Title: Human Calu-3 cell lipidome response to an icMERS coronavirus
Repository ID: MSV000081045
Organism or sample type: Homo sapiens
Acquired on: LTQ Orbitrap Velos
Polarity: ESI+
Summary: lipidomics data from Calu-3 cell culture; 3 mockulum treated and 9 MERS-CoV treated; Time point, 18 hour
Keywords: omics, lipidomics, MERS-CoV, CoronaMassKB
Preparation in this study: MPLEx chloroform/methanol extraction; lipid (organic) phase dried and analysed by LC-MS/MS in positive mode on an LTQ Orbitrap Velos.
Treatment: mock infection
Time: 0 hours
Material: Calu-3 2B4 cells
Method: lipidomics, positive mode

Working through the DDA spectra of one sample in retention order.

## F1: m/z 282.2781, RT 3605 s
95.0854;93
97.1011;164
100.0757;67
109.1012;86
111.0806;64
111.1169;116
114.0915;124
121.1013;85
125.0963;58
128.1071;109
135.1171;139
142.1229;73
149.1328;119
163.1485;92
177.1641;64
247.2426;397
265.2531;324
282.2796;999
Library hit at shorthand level: FA 18:1 amide | C18H35NO | [M+H]+. The chain is known only by its carbons and double bonds. Compound class: fatty acid amide.
Peaks: 95.0854 = C7H11+ | 97.1011 = C7H13+ | 100.0757 = C5H10NO+ | 109.1012 = C8H13+ | 111.0806 = C7H11O+ | 111.1169 = C8H15+ | 114.0915 = C6H12NO+ | 121.1013 = C9H13+ | 125.0963 = C8H13O+ | 128.1071 = C7H14NO+ | 135.1171 = C10H15+ | 142.1229 = C8H16NO+ | 149.1328 = C11H17+ | 247.2426 = C18H31+ (H2O + NH3 lost) | 265.2531 = C18H33O+ (NH3 lost) | 282.2796 = precursor

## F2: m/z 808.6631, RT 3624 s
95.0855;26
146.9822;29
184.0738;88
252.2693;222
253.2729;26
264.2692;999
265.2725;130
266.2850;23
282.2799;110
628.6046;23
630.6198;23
Fragments are those of a hexosylceramide. Mass fits HexCer 18:1;O2/24:2, C48H89NO8, as [M+H]+. Double-bond positions are not determined.
Peaks: 252.2693 = C17H34N+ | 264.2692 = C18H34N+ | 282.2799 = C18H36NO+

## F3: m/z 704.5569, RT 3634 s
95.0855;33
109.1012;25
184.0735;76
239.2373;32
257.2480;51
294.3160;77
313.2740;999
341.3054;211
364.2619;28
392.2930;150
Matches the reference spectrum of PE O-34:1: C39H78NO7P, ion [M+H]+. Only the total of carbons and double bonds is known. (ether phosphatidylethanolamine).
Peaks: 95.0855 = C7H11+ | 109.1012 = C8H13+ | 184.0735 = C5H15NO4P+ | 239.2373 = C16H31O+ | 257.2480 = C16H33O2+ | 294.3160 = C20H40N+ | 313.2740 = C19H37O3+ | 341.3054 = C21H41O3+ | 364.2619 = C18H39NO4P+ | 392.2930 = C20H43NO4P+

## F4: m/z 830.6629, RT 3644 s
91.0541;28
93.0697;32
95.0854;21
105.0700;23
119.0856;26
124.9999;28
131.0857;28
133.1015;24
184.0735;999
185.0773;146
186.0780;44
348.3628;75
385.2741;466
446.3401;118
[M+H]+ of PC 39:1, C47H92NO8P (rule-based lipid annotation).
Peaks: 184.0735 = C5H15NO4P+ | 348.3628 = C24H46N+ | 385.2741 = C25H37O3+

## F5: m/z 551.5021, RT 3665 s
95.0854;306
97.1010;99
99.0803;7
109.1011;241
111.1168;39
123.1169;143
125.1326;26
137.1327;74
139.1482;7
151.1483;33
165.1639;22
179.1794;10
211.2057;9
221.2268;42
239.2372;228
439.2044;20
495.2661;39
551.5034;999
The ion is C35H67O4+. Likely class: Glycerolipids. (p = 1.00).
Peaks: 95.0854 = C7H11+ | 97.1010 = C7H13+ | 109.1011 = C8H13+ | 111.1168 = C8H15+ | 123.1169 = C9H15+ | 125.1326 = C9H17+ | 137.1327 = C10H17+ | 151.1483 = C11H19+ | 165.1639 = C12H21+ | 221.2268 = C16H29+ | 239.2372 = C16H31O+ | 551.5034 = precursor

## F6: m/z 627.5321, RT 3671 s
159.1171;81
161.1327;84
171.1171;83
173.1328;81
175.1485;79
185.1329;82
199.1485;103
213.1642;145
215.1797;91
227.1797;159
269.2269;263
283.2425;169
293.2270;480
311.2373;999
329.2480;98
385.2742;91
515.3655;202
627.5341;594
The ion is C41H71O4+. Likely class: Glycerolipids. (p = 0.99).
Peaks: 159.1171 = C12H15+ | 161.1327 = C12H17+ | 171.1171 = C13H15+ | 173.1328 = C13H17+ | 175.1485 = C13H19+ | 185.1329 = C14H17+ | 199.1485 = C15H19+ | 213.1642 = C16H21+ | 215.1797 = C16H23+ | 227.1797 = C17H23+ | 269.2269 = C20H29+ | 283.2425 = C21H31+ | 293.2270 = C22H29+ | 311.2373 = C22H31O+ | 329.2480 = C22H33O2+ | 385.2742 = C25H37O3+ | 627.5341 = precursor

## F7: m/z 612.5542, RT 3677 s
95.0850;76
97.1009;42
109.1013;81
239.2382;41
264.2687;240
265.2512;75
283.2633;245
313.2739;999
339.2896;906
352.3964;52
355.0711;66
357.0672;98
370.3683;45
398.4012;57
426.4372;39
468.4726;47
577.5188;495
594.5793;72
The ion is C37H74NO5+. Likely class: Glycerolipids. (p = 1.00).
Peaks: 95.0850 = C7H11+ | 97.1009 = C7H13+ | 109.1013 = C8H13+ | 239.2382 = C16H31O+ | 264.2687 = C18H34N+ | 283.2633 = C18H35O2+ | 313.2739 = C19H37O3+ | 339.2896 = C21H39O3+ | 370.3683 = C23H48NO2+ | 398.4012 = C25H52NO2+ | 577.5188 = C37H69O4+ (H2O + NH3 lost)

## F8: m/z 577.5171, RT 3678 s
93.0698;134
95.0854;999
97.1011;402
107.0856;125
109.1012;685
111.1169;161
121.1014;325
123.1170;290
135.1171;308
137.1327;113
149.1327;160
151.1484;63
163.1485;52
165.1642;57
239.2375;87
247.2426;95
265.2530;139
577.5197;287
The ion is C37H69O4+. Likely class: Glycerolipids. (p = 1.00).
Peaks: 93.0698 = C7H9+ | 95.0854 = C7H11+ | 97.1011 = C7H13+ | 107.0856 = C8H11+ | 109.1012 = C8H13+ | 111.1169 = C8H15+ | 121.1014 = C9H13+ | 123.1170 = C9H15+ | 135.1171 = C10H15+ | 137.1327 = C10H17+ | 149.1327 = C11H17+ | 151.1484 = C11H19+ | 163.1485 = C12H19+ | 165.1642 = C12H21+ | 239.2375 = C16H31O+ | 247.2426 = C18H31+ | 265.2530 = C18H33O+ | 577.5197 = precursor

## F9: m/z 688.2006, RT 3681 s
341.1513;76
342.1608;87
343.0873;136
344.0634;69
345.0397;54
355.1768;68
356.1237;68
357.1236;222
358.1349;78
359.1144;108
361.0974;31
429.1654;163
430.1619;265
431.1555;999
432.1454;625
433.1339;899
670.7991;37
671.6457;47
No annotation.

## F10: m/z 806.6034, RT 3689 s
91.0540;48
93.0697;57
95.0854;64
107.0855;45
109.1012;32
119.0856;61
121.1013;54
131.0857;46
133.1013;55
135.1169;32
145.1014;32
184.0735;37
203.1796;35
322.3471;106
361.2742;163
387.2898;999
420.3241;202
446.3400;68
The ion is C47H85NO7P+. Likely class: Glycerophospholipids. (p = 0.99).
Peaks: 91.0540 = C7H7+ | 93.0697 = C7H9+ | 95.0854 = C7H11+ | 107.0855 = C8H11+ | 119.0856 = C9H11+ | 121.1013 = C9H13+ | 131.0857 = C10H11+ | 133.1013 = C10H13+ | 322.3471 = C22H44N+ | 361.2742 = C23H37O3+ | 387.2898 = C25H39O3+ | 420.3241 = C22H47NO4P+ | 446.3400 = C24H49NO4P+

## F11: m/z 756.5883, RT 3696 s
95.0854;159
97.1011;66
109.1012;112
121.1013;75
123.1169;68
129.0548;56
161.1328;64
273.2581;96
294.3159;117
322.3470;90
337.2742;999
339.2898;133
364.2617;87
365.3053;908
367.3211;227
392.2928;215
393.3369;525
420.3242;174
The ion is C43H83NO7P+. Likely class: Glycerophospholipids. (p = 1.00).
Peaks: 95.0854 = C7H11+ | 97.1011 = C7H13+ | 109.1012 = C8H13+ | 121.1013 = C9H13+ | 123.1169 = C9H15+ | 129.0548 = C6H9O3+ | 161.1328 = C12H17+ | 273.2581 = C20H33+ | 294.3159 = C20H40N+ | 322.3470 = C22H44N+ | 337.2742 = C21H37O3+ | 339.2898 = C21H39O3+ | 364.2617 = C18H39NO4P+ | 365.3053 = C23H41O3+ | 367.3211 = C23H43O3+ | 392.2928 = C20H43NO4P+ | 393.3369 = C25H45O3+ | 420.3242 = C22H47NO4P+

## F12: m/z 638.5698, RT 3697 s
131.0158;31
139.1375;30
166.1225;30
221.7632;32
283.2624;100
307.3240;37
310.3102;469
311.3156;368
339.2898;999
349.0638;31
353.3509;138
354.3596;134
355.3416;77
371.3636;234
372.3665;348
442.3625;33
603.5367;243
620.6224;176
The ion is C39H76NO5+. Likely class: Glycerolipids. (p = 1.00).
Peaks: 283.2624 = C18H35O2+ | 310.3102 = C20H40NO+ | 339.2898 = C21H39O3+ | 603.5367 = C39H71O4+ (H2O + NH3 lost)
